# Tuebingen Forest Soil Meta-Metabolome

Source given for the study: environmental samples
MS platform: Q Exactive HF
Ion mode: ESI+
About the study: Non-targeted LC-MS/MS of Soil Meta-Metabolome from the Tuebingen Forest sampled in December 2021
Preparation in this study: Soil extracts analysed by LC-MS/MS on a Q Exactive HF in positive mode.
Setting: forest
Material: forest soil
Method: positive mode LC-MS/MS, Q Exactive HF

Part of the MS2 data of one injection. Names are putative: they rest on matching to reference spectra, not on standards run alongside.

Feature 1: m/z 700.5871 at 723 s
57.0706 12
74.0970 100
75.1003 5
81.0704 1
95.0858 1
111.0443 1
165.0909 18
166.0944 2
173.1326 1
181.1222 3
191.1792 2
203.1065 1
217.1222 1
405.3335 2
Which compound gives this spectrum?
Unassigned.

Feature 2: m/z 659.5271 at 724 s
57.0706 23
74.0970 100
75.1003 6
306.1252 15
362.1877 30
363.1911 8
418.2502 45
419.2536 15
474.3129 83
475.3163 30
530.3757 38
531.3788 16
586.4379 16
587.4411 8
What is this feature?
No confident match or formula.

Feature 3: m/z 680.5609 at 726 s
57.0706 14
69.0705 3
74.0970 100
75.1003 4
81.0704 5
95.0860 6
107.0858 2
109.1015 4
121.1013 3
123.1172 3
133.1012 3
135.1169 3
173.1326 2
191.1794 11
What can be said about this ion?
Unassigned.

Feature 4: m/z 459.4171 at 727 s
51.0450 4
57.0706 7 = C4H9+
60.0450 4
69.0705 7 = C5H9+
71.0861 6 = C5H11+
81.0704 11 = C6H9+
93.0701 4 = C7H9+
95.0860 7 = C7H11+
109.1014 8 = C8H13+
121.1015 4
123.1170 4
133.1009 4
191.1801 4 = C14H23+
459.4184 100 = C29H56NaO2+ precursor
Identity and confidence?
Composition C29H56NaO2+; not identified further. Another ion of the same compound would help confirm this. Estimated probability 0.96.

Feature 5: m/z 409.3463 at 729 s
55.0549 19 = C4H7+
57.0706 14 = C4H9+
69.0705 32 = C5H9+
71.0862 10 = C5H11+
81.0704 69 = C6H9+
83.0861 61 = C6H11+
95.0860 13 = C7H11+
97.0652 11 = C6H9O+
97.1016 11 = C7H13+
107.0494 12 = C7H7O+
109.0651 10 = C7H9O+
109.1016 9 = C8H13+
147.0805 10 = C10H11O+
409.3462 100 = C29H45O+ precursor
What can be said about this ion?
Composition C29H45O+; not identified further. Class: Steroids and steroid derivatives. Estimated probability 0.99.
Structure candidates, most likely first: CCC(C=CC(C)C1CCC2C3CC(=O)C4=CC=CCC4(C)C3CCC12C)C(C)C as [M+H]+ (9%); CCC(C=CC(C)C1CCC2C3C(=O)C=C4C=CCCC4(C)C3CCC12C)C(C)C as [M+H]+ (6%); CCC(C=CC(C)C1CCC2C3C=CC4(OO)CC(O)CCC4(C)C3CCC12C)C(C)C as [M+H-2H2O]+ (4%); not listed (81%)

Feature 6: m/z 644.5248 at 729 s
57.0706 16 = C4H9+
74.0970 100
81.0704 11 = C6H9+
95.0859 13 = C7H11+
107.0858 8 = C8H11+
109.1015 13 = C8H13+
121.1013 9
123.1169 9
133.1012 9
173.1325 12
191.1792 14 = C14H23+
201.1275 12 = C14H17O+
229.1222 25 = C15H17O2+
287.1642 15 = C18H23O3+
Identity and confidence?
Composition C40H70NO5+; not identified further. Estimated probability 0.96.

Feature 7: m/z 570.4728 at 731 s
57.0706 62 = C4H9+
67.0549 60 = C5H7+
69.0705 31 = C5H9+
71.0862 100 = C5H11+
81.0704 69 = C6H9+
85.1017 56 = C6H13+
93.0704 41 = C7H9+
95.0860 71 = C7H11+
107.0858 33 = C8H11+
135.1169 69
155.1430 82 = C10H19O+
381.2997 97 = C23H41O4+ (loss of C10H23NO2)
382.3033 29
383.3147 55
What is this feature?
Composition C33H64NO6+; not identified further. Class: Glycerolipids. Estimated probability 0.91.

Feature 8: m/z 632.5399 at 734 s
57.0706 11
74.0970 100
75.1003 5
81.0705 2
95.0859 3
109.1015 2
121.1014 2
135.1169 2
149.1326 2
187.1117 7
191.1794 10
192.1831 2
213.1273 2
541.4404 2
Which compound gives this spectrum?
Unassigned.

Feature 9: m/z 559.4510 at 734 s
74.0970 15
81.0704 14 = C6H9+
95.0859 31 = C7H11+
107.0858 14 = C8H11+
109.1015 25 = C8H13+
121.1014 20
135.1168 23
149.1325 18
163.1481 15 = C12H19+
187.1117 100 = C13H15O+
188.1150 15
191.1793 92 = C14H23+
192.1828 14
213.1273 23 = C15H17O+
What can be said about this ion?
Level 4: C39H59O2+.

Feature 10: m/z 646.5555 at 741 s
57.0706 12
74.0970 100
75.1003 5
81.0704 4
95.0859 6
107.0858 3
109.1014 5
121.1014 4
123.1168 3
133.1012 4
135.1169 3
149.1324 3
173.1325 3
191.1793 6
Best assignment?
Unknown.

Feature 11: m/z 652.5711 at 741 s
57.0705 56 = C4H9+
59.0498 16 = C3H7O+
69.0704 7 = C5H9+
71.0861 47 = C5H11+
74.0970 100
81.0704 7 = C6H9+
83.0860 6 = C6H11+
85.1017 31 = C6H13+
95.0859 11 = C7H11+
97.1016 7 = C7H13+
109.1014 8 = C8H13+
191.1793 15 = C14H23+
225.1638 6 = C17H21+
267.2103 6 = C20H27+
What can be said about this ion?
Composition C36H78NO8+; not identified further. Class: Organooxygen compounds. Estimated probability 0.95.

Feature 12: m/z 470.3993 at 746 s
57.0705 100 = C4H9+
60.0450 41
69.0704 50 = C5H9+
71.0862 76 = C5H11+
81.0704 57 = C6H9+
83.0860 37 = C6H11+
85.1017 43 = C6H13+
95.0858 66 = C7H11+
109.1014 45 = C8H13+
147.1169 32
159.1169 47
165.0912 37 = C10H13O2+
393.3511 51 = C29H45+ (loss of C2H7NO2)
411.3574 40
What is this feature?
Composition C31H52NO2+; not identified further. Estimated probability 0.96.

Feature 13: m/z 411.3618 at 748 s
57.0705 6 = C4H9+
69.0705 7 = C5H9+
71.0861 7 = C5H11+
79.0548 5 = C6H7+
81.0704 62 = C6H9+
85.1017 5 = C6H13+
93.0703 6 = C7H9+
95.0859 11 = C7H11+
107.0494 12 = C7H7O+
107.0858 6 = C8H11+
109.1014 5 = C8H13+
135.1168 5
157.1012 9
411.3615 100 = C29H47O+ precursor
What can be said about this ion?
Composition C29H47O+; not identified further. Class: Steroids and steroid derivatives. Estimated probability 1.00. May be an in-source fragment of 12.

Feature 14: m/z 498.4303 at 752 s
60.0450 38 = C2H6NO+
69.0705 19 = C5H9+
81.0704 14 = C6H9+
90.9771 14
95.0859 21 = C7H11+
109.1015 22 = C8H13+
119.0855 10 = C9H11+
121.1013 13
123.1170 13
135.1169 15
159.1169 9
175.1482 11 = C13H19+
215.1794 13 = C16H23+
498.4308 100 = C33H56NO2+ precursor
Which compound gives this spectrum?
Composition C33H56NO2+; not identified further. Estimated probability 0.99.

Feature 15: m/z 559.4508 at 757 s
57.0706 19 = C4H9+
74.0970 29
81.0704 19 = C6H9+
95.0859 34 = C7H11+
107.0857 15 = C8H11+
109.1015 26 = C8H13+
121.1013 19
135.1169 25
149.1326 17
163.1480 14 = C12H19+
187.1117 51 = C13H15O+
191.1793 100 = C14H23+
192.1829 17
213.1274 25 = C15H17O+
Which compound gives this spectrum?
Precursor ion composition C39H59O2+; no structure assigned.

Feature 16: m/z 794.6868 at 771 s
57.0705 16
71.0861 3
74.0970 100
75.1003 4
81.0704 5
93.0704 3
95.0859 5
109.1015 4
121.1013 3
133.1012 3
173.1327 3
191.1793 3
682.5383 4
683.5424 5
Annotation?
No confident match or formula.

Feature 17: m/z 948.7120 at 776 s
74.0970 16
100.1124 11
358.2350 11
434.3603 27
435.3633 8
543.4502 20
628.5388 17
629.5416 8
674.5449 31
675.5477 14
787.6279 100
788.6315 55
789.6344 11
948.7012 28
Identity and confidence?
No confident match or formula.

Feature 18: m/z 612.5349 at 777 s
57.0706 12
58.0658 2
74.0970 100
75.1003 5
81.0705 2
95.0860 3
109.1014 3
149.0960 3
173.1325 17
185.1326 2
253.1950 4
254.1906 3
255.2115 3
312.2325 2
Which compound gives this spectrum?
Unknown.

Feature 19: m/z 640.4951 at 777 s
57.0706 17 = C4H9+
69.0705 8 = C5H9+
74.0970 100
75.1003 11
81.0705 6 = C6H9+
83.0861 6 = C6H11+
95.0860 9 = C7H11+
109.1015 7 = C8H13+
149.0964 6 = C10H13O+
163.1118 15 = C11H15O+
313.1799 6 = C20H25O3+
339.1591 8 = C21H23O4+
605.4561 24 = C40H61O4+ (loss of H2O + NH3)
606.4600 12
What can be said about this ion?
Composition C40H66NO5+; not identified further. Estimated probability 0.98.

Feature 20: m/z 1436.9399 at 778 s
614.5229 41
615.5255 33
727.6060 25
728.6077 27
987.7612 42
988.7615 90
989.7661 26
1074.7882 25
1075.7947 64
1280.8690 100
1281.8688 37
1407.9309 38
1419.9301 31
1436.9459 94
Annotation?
Unassigned.

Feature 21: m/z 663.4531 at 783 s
57.0705 39
251.0464 5
327.0776 49 = C18H16O4P+
328.0811 10
383.1401 57 = C22H24O4P+
384.1438 16
439.2026 71 = C26H32O4P+
440.2062 23
495.2653 100 = C30H40O4P+ (loss of C12H24)
496.2686 37
497.2719 6
551.3279 36 = C34H48O4P+ (loss of C8H16)
552.3313 17
607.3904 8 = C38H56O4P+ (loss of C4H8)
What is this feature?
[M+H]+ of C42H63O4P. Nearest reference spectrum Tris(2,4-di-tert-butylphenyl)phosphate, CC(C)(C)c1ccc(OP(=O)(Oc2ccc(C(C)(C)C)cc2C(C)(C)C)Oc2ccc(C(C)(C)C)cc2C(C)(C)C)c(C(C)(C)C)c1; the fit is partial, so an isomer is as likely. Belongs to Organic acids and derivatives > Organic phosphoric acids and derivatives.

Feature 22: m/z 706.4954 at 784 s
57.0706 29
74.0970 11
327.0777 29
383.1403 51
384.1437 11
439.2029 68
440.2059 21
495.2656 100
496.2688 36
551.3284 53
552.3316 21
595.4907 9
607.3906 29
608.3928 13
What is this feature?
Unknown.

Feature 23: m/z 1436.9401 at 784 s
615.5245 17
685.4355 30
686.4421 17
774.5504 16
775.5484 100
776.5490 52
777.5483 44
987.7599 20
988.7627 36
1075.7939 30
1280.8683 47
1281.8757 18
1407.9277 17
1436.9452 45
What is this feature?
Unassigned.

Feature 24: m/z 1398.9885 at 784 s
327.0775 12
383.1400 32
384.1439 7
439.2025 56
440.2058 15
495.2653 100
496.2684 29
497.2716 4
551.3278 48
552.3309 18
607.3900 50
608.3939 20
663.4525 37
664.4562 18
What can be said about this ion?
Not annotated.

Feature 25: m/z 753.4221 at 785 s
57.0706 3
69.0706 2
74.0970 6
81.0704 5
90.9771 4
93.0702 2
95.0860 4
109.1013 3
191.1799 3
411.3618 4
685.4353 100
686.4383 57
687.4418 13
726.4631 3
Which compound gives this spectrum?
Unassigned.

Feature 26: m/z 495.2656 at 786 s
57.0705 51 = C4H9+
58.0739 3
89.0602 6
90.9771 6
91.0546 4 = C7H7+
158.9639 4
327.0776 100 = C18H16O4P+ (loss of C12H24)
328.0810 21
329.0835 3
383.1401 54 = C22H24O4P+ (loss of C8H16)
384.1437 14
439.2028 44 = C26H32O4P+ (loss of C4H8)
440.2062 15
495.2654 19 = C30H40O4P+ precursor
Annotation?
Composition C30H40O4P+; not identified further. Class: Organic phosphoric acids and derivatives. May be an in-source fragment. Estimated probability 1.00. Possibly an in-source product of 21.

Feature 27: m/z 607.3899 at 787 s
57.0705 60 = C4H9+
147.1168 5
251.0465 6 = C12H12O4P+
327.0776 88 = C18H16O4P+
328.0811 18
383.1401 77 = C22H24O4P+
384.1436 20
439.2027 84 = C26H32O4P+ (loss of C12H24)
440.2063 26
495.2654 100 = C30H40O4P+ (loss of C8H16)
496.2687 37
497.2717 6
551.3278 13 = C34H48O4P+ (loss of C4H8)
552.3312 6
Best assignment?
Likely formula C38H55O4P ([M+H]+, ion C38H56O4P+). Class: Organic phosphoric acids and derivatives. Estimated probability 0.94.
Structure candidates for C38H55O4P [M+H]+, most likely first: CC(C)(C)c1ccc(OP(=O)(Oc2ccc(C(C)(C)C)cc2C(C)(C)C)Oc2ccc(C(C)(C)C)cc2C(C)(C)C)cc1 (in silico) (15%); (2-tert-butylphenyl) bis(2,4-ditert-butylphenyl) phosphate, CC(C)(C)c1ccc(OP(=O)(Oc2ccccc2C(C)(C)C)Oc2ccc(C(C)(C)C)cc2C(C)(C)C)c(C(C)(C)C)c1 (14%); not listed (71%)

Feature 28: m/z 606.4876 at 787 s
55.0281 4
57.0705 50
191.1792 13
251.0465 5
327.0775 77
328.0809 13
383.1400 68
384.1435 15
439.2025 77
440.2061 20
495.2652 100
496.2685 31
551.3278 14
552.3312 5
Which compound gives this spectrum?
Unknown.

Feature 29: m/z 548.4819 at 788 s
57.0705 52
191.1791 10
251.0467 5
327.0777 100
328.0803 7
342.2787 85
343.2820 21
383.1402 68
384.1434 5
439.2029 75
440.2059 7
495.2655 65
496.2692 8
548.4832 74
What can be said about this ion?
No annotation.

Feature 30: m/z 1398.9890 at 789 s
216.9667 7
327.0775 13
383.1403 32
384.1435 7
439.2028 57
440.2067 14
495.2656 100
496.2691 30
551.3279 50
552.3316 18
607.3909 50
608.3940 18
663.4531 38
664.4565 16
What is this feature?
No annotation.

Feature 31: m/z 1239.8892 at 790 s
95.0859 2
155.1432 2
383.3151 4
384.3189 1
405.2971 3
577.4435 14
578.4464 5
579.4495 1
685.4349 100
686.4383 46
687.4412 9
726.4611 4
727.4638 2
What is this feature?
No confident match or formula.

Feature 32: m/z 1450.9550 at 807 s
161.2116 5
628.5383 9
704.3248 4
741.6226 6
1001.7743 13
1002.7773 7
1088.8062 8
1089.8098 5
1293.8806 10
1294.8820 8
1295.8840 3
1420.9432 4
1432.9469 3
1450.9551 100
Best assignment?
No confident match or formula.

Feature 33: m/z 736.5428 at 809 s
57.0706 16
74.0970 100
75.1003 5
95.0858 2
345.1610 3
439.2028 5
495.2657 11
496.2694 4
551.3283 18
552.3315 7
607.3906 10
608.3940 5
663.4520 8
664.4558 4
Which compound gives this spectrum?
Not annotated.
